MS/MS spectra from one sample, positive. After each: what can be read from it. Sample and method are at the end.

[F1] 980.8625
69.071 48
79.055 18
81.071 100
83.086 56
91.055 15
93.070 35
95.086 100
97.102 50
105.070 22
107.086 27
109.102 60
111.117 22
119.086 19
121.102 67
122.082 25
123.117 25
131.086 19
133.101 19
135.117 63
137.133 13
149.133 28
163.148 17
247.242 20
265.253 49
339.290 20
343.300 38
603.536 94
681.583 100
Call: The ion is C63H114NO6+. Likely class: Glycerolipids. Retention time: 1301 s. Energy setting: 27.5.
Peaks:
681.583 = C45H77O4+
603.536 = C39H71O4+
339.290 = C21H39O3+
265.253 = C18H33O+
247.242 = C18H31+
163.148 = C12H19+
149.133 = C11H17+
137.133 = C10H17+
133.101 = C10H13+
131.086 = C10H11+
119.086 = C9H11+
111.117 = C8H15+
109.102 = C8H13+
107.086 = C8H11+
105.070 = C8H9+
97.102 = C7H13+
95.086 = C7H11+
93.070 = C7H9+
91.055 = C7H7+
83.086 = C6H11+
81.071 = C6H9+
79.055 = C6H7+
69.071 = C5H9+

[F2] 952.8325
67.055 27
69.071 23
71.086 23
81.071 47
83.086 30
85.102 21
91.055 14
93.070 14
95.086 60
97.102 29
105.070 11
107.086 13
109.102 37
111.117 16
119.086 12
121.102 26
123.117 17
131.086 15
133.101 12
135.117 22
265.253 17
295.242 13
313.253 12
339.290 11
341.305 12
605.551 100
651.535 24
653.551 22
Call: Lipid: TG 58:6 (C61H106O6, [M+NH4]+). Retention time: 1301 s. Energy setting: 27.5.
Peaks:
605.551 = C39H73O4+
313.253 = C22H33O+
295.242 = C22H31+
265.253 = C18H33O+
133.101 = C10H13+
131.086 = C10H11+
119.086 = C9H11+
111.117 = C8H15+
109.102 = C8H13+
107.086 = C8H11+
105.070 = C8H9+
97.102 = C7H13+
95.086 = C7H11+
93.070 = C7H9+
91.055 = C7H7+
85.102 = C6H13+
83.086 = C6H11+
81.071 = C6H9+
71.086 = C5H11+
69.071 = C5H9+
67.055 = C5H7+

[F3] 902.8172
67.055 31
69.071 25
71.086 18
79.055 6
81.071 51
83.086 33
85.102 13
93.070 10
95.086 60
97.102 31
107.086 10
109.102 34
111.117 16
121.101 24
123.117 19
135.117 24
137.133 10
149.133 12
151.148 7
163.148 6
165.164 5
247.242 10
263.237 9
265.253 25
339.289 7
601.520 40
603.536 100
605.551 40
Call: [M+NH4]+ of TG 54:3, C57H104O6 (rule-based lipid annotation). Retention time: 1301 s. Energy setting: 27.5.
Peaks:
605.551 = C39H73O4+
603.536 = C39H71O4+
601.520 = C39H69O4+
165.164 = C12H21+
163.148 = C12H19+
151.148 = C11H19+
149.133 = C11H17+
137.133 = C10H17+
111.117 = C8H15+
109.102 = C8H13+
107.086 = C8H11+
97.102 = C7H13+
95.086 = C7H11+
93.070 = C7H9+
85.102 = C6H13+
83.086 = C6H11+
81.071 = C6H9+
79.055 = C6H7+
71.086 = C5H11+
69.071 = C5H9+
67.055 = C5H7+

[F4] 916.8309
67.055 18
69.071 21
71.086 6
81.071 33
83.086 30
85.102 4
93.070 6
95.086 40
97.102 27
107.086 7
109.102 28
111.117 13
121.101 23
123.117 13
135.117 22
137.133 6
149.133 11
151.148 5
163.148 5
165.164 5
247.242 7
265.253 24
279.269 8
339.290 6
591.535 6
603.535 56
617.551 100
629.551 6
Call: Lipid: TG 55:3 (C58H106O6, [M+NH4]+). Retention time: 1302 s. Energy setting: 27.5.
Peaks:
629.551 = C41H73O4+
617.551 = C40H73O4+
603.535 = C39H71O4+
591.535 = C38H71O4+
279.269 = C19H35O+
247.242 = C18H31+
165.164 = C12H21+
163.148 = C12H19+
151.148 = C11H19+
149.133 = C11H17+
137.133 = C10H17+
111.117 = C8H15+
109.102 = C8H13+
107.086 = C8H11+
97.102 = C7H13+
95.086 = C7H11+
93.070 = C7H9+
85.102 = C6H13+
83.086 = C6H11+
81.071 = C6H9+
71.086 = C5H11+
69.071 = C5H9+
67.055 = C5H7+

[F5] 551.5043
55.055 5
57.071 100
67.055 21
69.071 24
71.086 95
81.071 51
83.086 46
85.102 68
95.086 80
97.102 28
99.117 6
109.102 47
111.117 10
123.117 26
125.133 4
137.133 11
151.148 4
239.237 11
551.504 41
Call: The ion is C35H67O4+. Likely class: Glycerolipids. Retention time: 1302 s. Energy setting: 27.5.
Peaks:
551.504 = C35H67O4+ (precursor)
239.237 = C16H31O+
151.148 = C11H19+
137.133 = C10H17+
125.133 = C9H17+
111.117 = C8H15+
109.102 = C8H13+
99.117 = C7H15+
97.102 = C7H13+
95.086 = C7H11+
85.102 = C6H13+
83.086 = C6H11+
81.071 = C6H9+
71.086 = C5H11+
69.071 = C5H9+
67.055 = C5H7+
57.071 = C4H9+
55.055 = C4H7+

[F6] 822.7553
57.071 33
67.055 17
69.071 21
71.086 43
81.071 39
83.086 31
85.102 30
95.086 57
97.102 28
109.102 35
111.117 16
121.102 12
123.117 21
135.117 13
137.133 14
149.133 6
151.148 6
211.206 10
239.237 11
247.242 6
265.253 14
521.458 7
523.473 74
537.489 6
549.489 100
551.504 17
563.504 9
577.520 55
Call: Lipid: TG 48:1 (C51H96O6, [M+NH4]+). Retention time: 1303 s. Energy setting: 27.5.
Peaks:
577.520 = C37H69O4+
563.504 = C36H67O4+
551.504 = C35H67O4+
549.489 = C35H65O4+
537.489 = C34H65O4+
523.473 = C33H63O4+
521.458 = C33H61O4+
265.253 = C18H33O+
247.242 = C18H31+
239.237 = C16H31O+
211.206 = C14H27O+
151.148 = C11H19+
149.133 = C11H17+
137.133 = C10H17+
111.117 = C8H15+
109.102 = C8H13+
97.102 = C7H13+
95.086 = C7H11+
85.102 = C6H13+
83.086 = C6H11+
81.071 = C6H9+
71.086 = C5H11+
69.071 = C5H9+
67.055 = C5H7+
57.071 = C4H9+

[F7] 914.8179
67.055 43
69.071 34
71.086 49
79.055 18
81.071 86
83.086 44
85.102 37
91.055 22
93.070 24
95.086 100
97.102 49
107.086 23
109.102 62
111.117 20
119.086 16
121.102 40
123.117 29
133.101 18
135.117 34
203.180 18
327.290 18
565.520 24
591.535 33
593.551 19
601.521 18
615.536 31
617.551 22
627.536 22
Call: Level 3: TG 55:4 | C58H104O6 | [M+NH4]+. Only the total of carbons and double bonds is known. Retention time: 1303 s. Energy setting: 27.5.
Peaks:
627.536 = C41H71O4+
617.551 = C40H73O4+
615.536 = C40H71O4+
601.521 = C39H69O4+
591.535 = C38H71O4+
565.520 = C36H69O4+
327.290 = C20H39O3+
203.180 = C15H23+
133.101 = C10H13+
119.086 = C9H11+
111.117 = C8H15+
109.102 = C8H13+
107.086 = C8H11+
97.102 = C7H13+
95.086 = C7H11+
93.070 = C7H9+
91.055 = C7H7+
85.102 = C6H13+
83.086 = C6H11+
81.071 = C6H9+
79.055 = C6H7+
71.086 = C5H11+
69.071 = C5H9+
67.055 = C5H7+

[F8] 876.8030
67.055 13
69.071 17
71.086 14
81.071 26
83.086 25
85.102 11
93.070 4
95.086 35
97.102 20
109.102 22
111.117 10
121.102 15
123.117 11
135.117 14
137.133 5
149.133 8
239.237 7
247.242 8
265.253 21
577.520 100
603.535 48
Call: Lipid: TG 52:2 (C55H102O6, [M+NH4]+). Retention time: 1304 s. Energy setting: 27.5.
Peaks:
603.535 = C39H71O4+
577.520 = C37H69O4+
265.253 = C18H33O+
239.237 = C16H31O+
149.133 = C11H17+
137.133 = C10H17+
111.117 = C8H15+
109.102 = C8H13+
97.102 = C7H13+
95.086 = C7H11+
93.070 = C7H9+
85.102 = C6H13+
83.086 = C6H11+
81.071 = C6H9+
71.086 = C5H11+
69.071 = C5H9+
67.055 = C5H7+

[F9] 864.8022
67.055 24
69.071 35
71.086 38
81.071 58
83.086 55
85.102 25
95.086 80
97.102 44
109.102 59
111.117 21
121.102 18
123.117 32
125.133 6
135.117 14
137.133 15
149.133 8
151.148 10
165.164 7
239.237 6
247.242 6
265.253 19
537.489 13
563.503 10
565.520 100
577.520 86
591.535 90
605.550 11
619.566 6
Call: Level 3: TG 51:1 | C54H102O6 | [M+NH4]+. Retention time: 1305 s. Energy setting: 27.5.
Peaks:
591.535 = C38H71O4+
577.520 = C37H69O4+
565.520 = C36H69O4+
537.489 = C34H65O4+
265.253 = C18H33O+
247.242 = C18H31+
239.237 = C16H31O+
165.164 = C12H21+
151.148 = C11H19+
149.133 = C11H17+
137.133 = C10H17+
125.133 = C9H17+
111.117 = C8H15+
109.102 = C8H13+
97.102 = C7H13+
95.086 = C7H11+
85.102 = C6H13+
83.086 = C6H11+
81.071 = C6H9+
71.086 = C5H11+
69.071 = C5H9+
67.055 = C5H7+

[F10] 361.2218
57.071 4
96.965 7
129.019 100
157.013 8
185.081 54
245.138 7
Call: [M+H]+, C18H32O7, C(CCC)OC(=O)CC(O)(CC(=O)OCCCC)C(=O)OCCCC, Tributyl citrate [level 2]. (Carboxylic acids and derivatives). Retention time: 1306 s. Energy setting: 27.5.
Peaks:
185.081 = C9H13O4+
157.013 = C6H5O5+
129.019 = C5H5O4+
57.071 = C4H9+ (piece *CCCC)

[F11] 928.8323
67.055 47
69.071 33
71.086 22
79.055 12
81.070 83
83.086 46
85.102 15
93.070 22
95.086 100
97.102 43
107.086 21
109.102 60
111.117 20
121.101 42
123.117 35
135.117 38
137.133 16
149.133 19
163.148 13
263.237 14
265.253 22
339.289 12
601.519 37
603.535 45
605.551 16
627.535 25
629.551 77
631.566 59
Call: Lipid: TG 56:4 (C59H106O6, [M+NH4]+). Retention time: 1307 s. Energy setting: 27.5.
Peaks:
163.148 = C12H19+
149.133 = C11H17+
137.133 = C10H17+
111.117 = C8H15+
109.102 = C8H13+
107.086 = C8H11+
97.102 = C7H13+
95.086 = C7H11+
93.070 = C7H9+
85.102 = C6H13+
83.086 = C6H11+
81.070 = C6H9+
79.055 = C6H7+
71.086 = C5H11+
69.071 = C5H9+
67.055 = C5H7+

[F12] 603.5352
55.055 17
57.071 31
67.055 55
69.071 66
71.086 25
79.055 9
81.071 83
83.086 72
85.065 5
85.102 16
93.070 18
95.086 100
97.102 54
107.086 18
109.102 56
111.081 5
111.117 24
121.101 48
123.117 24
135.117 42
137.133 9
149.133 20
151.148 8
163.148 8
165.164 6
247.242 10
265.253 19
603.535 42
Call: The ion is C39H71O4+. Likely class: Glycerolipids. Retention time: 1307 s. Energy setting: 27.5.
Peaks:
603.535 = C39H71O4+ (precursor)
165.164 = C12H21+
163.148 = C12H19+
151.148 = C11H19+
149.133 = C11H17+
137.133 = C10H17+
111.117 = C8H15+
111.081 = C7H11O+
109.102 = C8H13+
107.086 = C8H11+
97.102 = C7H13+
95.086 = C7H11+
93.070 = C7H9+
85.102 = C6H13+
85.065 = C5H9O+
83.086 = C6H11+
81.071 = C6H9+
79.055 = C6H7+
71.086 = C5H11+
69.071 = C5H9+
67.055 = C5H7+
57.071 = C4H9+
55.055 = C4H7+

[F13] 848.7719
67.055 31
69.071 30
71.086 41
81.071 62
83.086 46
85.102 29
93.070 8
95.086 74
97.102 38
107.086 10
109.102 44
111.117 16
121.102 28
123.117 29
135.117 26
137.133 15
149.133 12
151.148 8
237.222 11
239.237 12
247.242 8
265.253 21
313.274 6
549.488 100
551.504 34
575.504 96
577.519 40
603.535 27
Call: [M+NH4]+ of TG 50:2, C53H98O6 (rule-based lipid annotation). Only the total of carbons and double bonds is known. Retention time: 1307 s. Energy setting: 27.5.
Peaks:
575.504 = C37H67O4+
551.504 = C35H67O4+
549.488 = C35H65O4+
313.274 = C19H37O3+
239.237 = C16H31O+
237.222 = C16H29O+
151.148 = C11H19+
149.133 = C11H17+
137.133 = C10H17+
111.117 = C8H15+
109.102 = C8H13+
107.086 = C8H11+
97.102 = C7H13+
95.086 = C7H11+
93.070 = C7H9+
85.102 = C6H13+
83.086 = C6H11+
81.071 = C6H9+
71.086 = C5H11+
69.071 = C5H9+
67.055 = C5H7+

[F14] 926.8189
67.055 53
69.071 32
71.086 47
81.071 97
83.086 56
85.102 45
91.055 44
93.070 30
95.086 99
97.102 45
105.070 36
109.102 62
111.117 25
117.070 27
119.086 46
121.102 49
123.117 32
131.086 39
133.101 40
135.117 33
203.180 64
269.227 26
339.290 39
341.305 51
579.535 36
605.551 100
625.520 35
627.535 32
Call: The ion is C59H108NO6+. Likely class: Glycerolipids. Retention time: 1307 s. Energy setting: 27.5.
Peaks:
627.535 = C41H71O4+
625.520 = C41H69O4+
605.551 = C39H73O4+
579.535 = C37H71O4+
269.227 = C20H29+
203.180 = C15H23+
133.101 = C10H13+
131.086 = C10H11+
119.086 = C9H11+
117.070 = C9H9+
111.117 = C8H15+
109.102 = C8H13+
105.070 = C8H9+
97.102 = C7H13+
95.086 = C7H11+
93.070 = C7H9+
91.055 = C7H7+
85.102 = C6H13+
83.086 = C6H11+
81.071 = C6H9+
71.086 = C5H11+
69.071 = C5H9+
67.055 = C5H7+

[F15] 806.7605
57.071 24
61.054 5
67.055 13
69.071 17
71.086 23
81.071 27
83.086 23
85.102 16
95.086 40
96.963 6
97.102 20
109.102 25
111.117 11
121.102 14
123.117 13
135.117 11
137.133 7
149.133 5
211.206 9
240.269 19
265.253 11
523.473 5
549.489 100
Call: C51H100NO5+; most likely C51H96O5 as [M+NH4]+. No structure assigned. Retention time: 1308 s. Energy setting: 27.5.
Peaks:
549.489 = C35H65O4+
523.473 = C33H63O4+
265.253 = C18H33O+
240.269 = C16H34N+
211.206 = C14H27O+
149.133 = C11H17+
137.133 = C10H17+
111.117 = C8H15+
109.102 = C8H13+
97.102 = C7H13+
95.086 = C7H11+
85.102 = C6H13+
83.086 = C6H11+
81.071 = C6H9+
71.086 = C5H11+
69.071 = C5H9+
67.055 = C5H7+
57.071 = C4H9+

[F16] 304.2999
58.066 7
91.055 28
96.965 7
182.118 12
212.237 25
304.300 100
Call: Benzododecinium, CCCCCCCCCCCC[N+](C)(C)Cc1ccccc1 or a close isomer (C21H38N, [M]+). Likely class: Benzene and substituted derivatives. Retention time: 1308 s. Energy setting: 27.5.
Structure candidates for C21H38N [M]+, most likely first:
Benzododecinium, CCCCCCCCCCCC[N+](C)(C)Cc1ccccc1 (0.98)
other (0.02)
Peaks:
304.300 = C21H38N+ (precursor)
212.237 = C14H30N+ loss of C7H8
91.055 = C7H7+
58.066 = C3H8N+

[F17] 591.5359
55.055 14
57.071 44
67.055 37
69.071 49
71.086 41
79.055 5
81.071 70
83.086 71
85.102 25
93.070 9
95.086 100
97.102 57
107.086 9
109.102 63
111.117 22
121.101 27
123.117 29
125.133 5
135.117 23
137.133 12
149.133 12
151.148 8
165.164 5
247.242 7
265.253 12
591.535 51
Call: The ion is C38H71O4+. Likely class: Glycerolipids. Retention time: 1309 s. Energy setting: 27.5.
Peaks:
591.535 = C38H71O4+ (precursor)
265.253 = C18H33O+
247.242 = C18H31+
165.164 = C12H21+
151.148 = C11H19+
149.133 = C11H17+
137.133 = C10H17+
125.133 = C9H17+
111.117 = C8H15+
109.102 = C8H13+
107.086 = C8H11+
97.102 = C7H13+
95.086 = C7H11+
93.070 = C7H9+
85.102 = C6H13+
83.086 = C6H11+
81.071 = C6H9+
79.055 = C6H7+
71.086 = C5H11+
69.071 = C5H9+
67.055 = C5H7+
57.071 = C4H9+
55.055 = C4H7+

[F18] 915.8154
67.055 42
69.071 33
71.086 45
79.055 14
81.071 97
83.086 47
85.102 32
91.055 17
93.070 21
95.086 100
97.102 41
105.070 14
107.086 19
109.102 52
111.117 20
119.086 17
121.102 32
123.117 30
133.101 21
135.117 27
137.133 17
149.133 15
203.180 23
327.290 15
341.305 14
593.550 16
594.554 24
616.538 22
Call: The ion is C57H107N2O6+. Another ion of the same compound would help confirm this. Retention time: 1309 s. Energy setting: 27.5.
Peaks:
327.290 = C20H39O3+
203.180 = C15H23+
149.133 = C11H17+
137.133 = C10H17+
133.101 = C10H13+
119.086 = C9H11+
111.117 = C8H15+
109.102 = C8H13+
107.086 = C8H11+
105.070 = C8H9+
97.102 = C7H13+
95.086 = C7H11+
93.070 = C7H9+
91.055 = C7H7+
85.102 = C6H13+
83.086 = C6H11+
81.071 = C6H9+
79.055 = C6H7+
71.086 = C5H11+
69.071 = C5H9+
67.055 = C5H7+

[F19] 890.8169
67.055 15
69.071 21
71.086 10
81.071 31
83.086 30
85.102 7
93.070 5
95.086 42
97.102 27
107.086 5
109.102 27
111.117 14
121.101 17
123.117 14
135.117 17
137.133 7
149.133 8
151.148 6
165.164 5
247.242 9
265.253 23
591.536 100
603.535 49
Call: Lipid: TG 53:2 (C56H104O6, [M+NH4]+). Retention time: 1309 s. Energy setting: 27.5.
Peaks:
603.535 = C39H71O4+
591.536 = C38H71O4+
165.164 = C12H21+
151.148 = C11H19+
149.133 = C11H17+
137.133 = C10H17+
111.117 = C8H15+
109.102 = C8H13+
107.086 = C8H11+
97.102 = C7H13+
95.086 = C7H11+
93.070 = C7H9+
85.102 = C6H13+
83.086 = C6H11+
81.071 = C6H9+
71.086 = C5H11+
69.071 = C5H9+
67.055 = C5H7+

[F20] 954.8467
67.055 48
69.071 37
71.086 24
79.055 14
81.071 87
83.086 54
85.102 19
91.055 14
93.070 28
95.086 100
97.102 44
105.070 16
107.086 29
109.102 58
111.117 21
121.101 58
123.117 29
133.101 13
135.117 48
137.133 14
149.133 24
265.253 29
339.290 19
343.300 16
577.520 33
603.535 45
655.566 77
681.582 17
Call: [M+NH4]+ of TG 58:5, C61H108O6 (rule-based lipid annotation). Retention time: 1310 s. Energy setting: 27.5.
Peaks:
603.535 = C39H71O4+
577.520 = C37H69O4+
149.133 = C11H17+
137.133 = C10H17+
133.101 = C10H13+
111.117 = C8H15+
109.102 = C8H13+
107.086 = C8H11+
105.070 = C8H9+
97.102 = C7H13+
95.086 = C7H11+
93.070 = C7H9+
91.055 = C7H7+
85.102 = C6H13+
83.086 = C6H11+
81.071 = C6H9+
79.055 = C6H7+
71.086 = C5H11+
69.071 = C5H9+
67.055 = C5H7+

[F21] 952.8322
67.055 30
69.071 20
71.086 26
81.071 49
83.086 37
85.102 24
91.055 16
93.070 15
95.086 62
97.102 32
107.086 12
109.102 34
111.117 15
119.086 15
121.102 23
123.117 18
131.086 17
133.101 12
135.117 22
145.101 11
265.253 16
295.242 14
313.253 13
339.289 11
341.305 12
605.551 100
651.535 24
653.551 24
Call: [M+NH4]+ of TG 58:6, C61H106O6 (rule-based lipid annotation). Retention time: 1311 s. Energy setting: 27.5.
Peaks:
653.551 = C43H73O4+
651.535 = C43H71O4+
605.551 = C39H73O4+
313.253 = C22H33O+
265.253 = C18H33O+
145.101 = C11H13+
133.101 = C10H13+
131.086 = C10H11+
119.086 = C9H11+
111.117 = C8H15+
109.102 = C8H13+
107.086 = C8H11+
97.102 = C7H13+
95.086 = C7H11+
93.070 = C7H9+
91.055 = C7H7+
85.102 = C6H13+
83.086 = C6H11+
81.071 = C6H9+
71.086 = C5H11+
69.071 = C5H9+
67.055 = C5H7+

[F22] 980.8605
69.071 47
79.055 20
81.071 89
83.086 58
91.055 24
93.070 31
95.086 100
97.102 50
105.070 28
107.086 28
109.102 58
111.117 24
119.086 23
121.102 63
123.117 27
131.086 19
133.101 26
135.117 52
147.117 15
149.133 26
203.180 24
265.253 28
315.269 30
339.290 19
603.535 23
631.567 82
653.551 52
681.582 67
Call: Lipid: TG 60:6 (C63H110O6, [M+NH4]+). Only the total of carbons and double bonds is known. Retention time: 1311 s. Energy setting: 27.5.
Peaks:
681.582 = C45H77O4+
653.551 = C43H73O4+
631.567 = C41H75O4+
603.535 = C39H71O4+
339.290 = C21H39O3+
315.269 = C22H35O+
265.253 = C18H33O+
203.180 = C15H23+
149.133 = C11H17+
147.117 = C11H15+
133.101 = C10H13+
131.086 = C10H11+
119.086 = C9H11+
111.117 = C8H15+
109.102 = C8H13+
107.086 = C8H11+
105.070 = C8H9+
97.102 = C7H13+
95.086 = C7H11+
93.070 = C7H9+
91.055 = C7H7+
83.086 = C6H11+
81.071 = C6H9+
79.055 = C6H7+
69.071 = C5H9+

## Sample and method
Species: Homo sapiens
Acquired on: Thermo Q Exactive Orbitrap
Preparation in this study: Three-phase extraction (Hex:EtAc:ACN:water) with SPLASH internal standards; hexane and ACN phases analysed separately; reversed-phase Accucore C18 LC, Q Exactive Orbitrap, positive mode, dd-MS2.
Sample: material: adipose tissue; extract: hexane phase (neutral lipids); clinical group: healthy; chromatography: Reversed phase; Thermo Accucore C18 (150 x 2.1mm,2.6um); sample source: Abdominal WAT
Dataset: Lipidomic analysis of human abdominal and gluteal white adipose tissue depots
